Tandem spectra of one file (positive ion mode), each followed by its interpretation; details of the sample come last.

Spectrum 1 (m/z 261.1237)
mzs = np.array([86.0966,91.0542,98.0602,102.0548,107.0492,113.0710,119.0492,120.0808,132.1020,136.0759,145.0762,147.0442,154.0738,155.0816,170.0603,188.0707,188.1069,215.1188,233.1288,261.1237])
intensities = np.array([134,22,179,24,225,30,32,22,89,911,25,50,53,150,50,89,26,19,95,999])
annotation = ["","","C5H8NO+","","C7H7O+","C5H9N2O+","C8H7O+","","","C8H10NO+","","C9H7O2+","","C7H11N2O2+","","","C12H14NO+","","C13H17N2O2+","C14H17N2O3+ (precursor)"]
ID: [M+H]+ of C14H16N2O3. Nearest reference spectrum cyclo(tyrosyl-prolyl), O=C1NC(Cc2ccc(O)cc2)C(=O)N2CCCC12; the fit is partial, so an isomer is as likely. Class: Organic acids and derivatives / Carboxylic acids and derivatives. Eluted at 1.7 min.

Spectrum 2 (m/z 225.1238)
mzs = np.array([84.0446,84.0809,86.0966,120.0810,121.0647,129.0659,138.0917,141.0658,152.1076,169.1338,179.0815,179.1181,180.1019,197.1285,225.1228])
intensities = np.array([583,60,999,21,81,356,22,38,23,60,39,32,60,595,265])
annotation = ["C4H6NO+","C5H10N+","C5H12N+","","C8H9O+","C5H9N2O2+","","","","C9H17N2O+","","","C10H14NO2+","C10H17N2O2+","C11H17N2O3+ (precursor)"]
ID: Ion formula C11H17N2O3+; adduct and structure open. Likely class: Carboxylic acids and derivatives. Eluted at 1.7 min.

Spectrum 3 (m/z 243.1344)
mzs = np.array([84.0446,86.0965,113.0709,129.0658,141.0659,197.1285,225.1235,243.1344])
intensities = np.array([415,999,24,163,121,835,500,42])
annotation = ["C4H6NO+","C5H12N+","","C5H9N2O2+","C6H9N2O2+","C10H17N2O2+","C11H17N2O3+","C11H19N2O4+ (precursor)"]
ID: Ion formula C11H19N2O4+; adduct and structure open. Likely class: Carboxylic acids and derivatives. Eluted at 1.7 min.

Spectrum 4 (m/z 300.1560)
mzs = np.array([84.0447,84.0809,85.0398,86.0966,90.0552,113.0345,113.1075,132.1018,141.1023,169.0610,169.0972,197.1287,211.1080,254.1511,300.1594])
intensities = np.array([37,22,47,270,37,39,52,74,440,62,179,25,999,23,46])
annotation = ["","","C3H5N2O+","C5H12N+","","","C6H13N2+","C6H14NO2+","C7H13N2O+","C7H9N2O3+","C8H13N2O2+","","C10H15N2O3+","",""]
ID: Likely formula C13H21N3O5 ([M+H]+, ion C13H22N3O5+). Likely class: Carboxylic acids and derivatives. Eluted at 1.8 min.

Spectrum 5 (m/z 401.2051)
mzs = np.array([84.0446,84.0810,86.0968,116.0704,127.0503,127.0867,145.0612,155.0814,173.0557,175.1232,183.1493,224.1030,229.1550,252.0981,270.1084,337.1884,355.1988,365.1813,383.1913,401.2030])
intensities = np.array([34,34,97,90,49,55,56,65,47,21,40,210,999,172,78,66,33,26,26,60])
annotation = ["","","C5H12N+","C5H10NO2+","C5H7N2O2+","C6H11N2O+","C5H9N2O3+","C7H11N2O2+","C6H9N2O4+","","","C10H14N3O3+","C11H21N2O3+","C11H14N3O4+","C11H16N3O5+","C16H25N4O4+","","","","C17H29N4O7+ (precursor)"]
ID: Likely formula C17H28N4O7 ([M+H]+, ion C17H29N4O7+). Likely class: Polypeptides. Eluted at 1.8 min.
Chance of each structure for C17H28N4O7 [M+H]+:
0.07 CCC(C)C(NC(=O)C1CCCN1C(=O)CNC(=O)C(N)CC(=O)O)C(=O)O (in silico)
0.03 CC(C)CC(NC(=O)C1CCCN1C(=O)CNC(=O)C(N)CC(=O)O)C(=O)O (in silico)
0.90 none of these

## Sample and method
Organism: Bacillus subtilis
Mass spectrometer: Q Exactive
Study: Bacillus-Fungus interaction IV
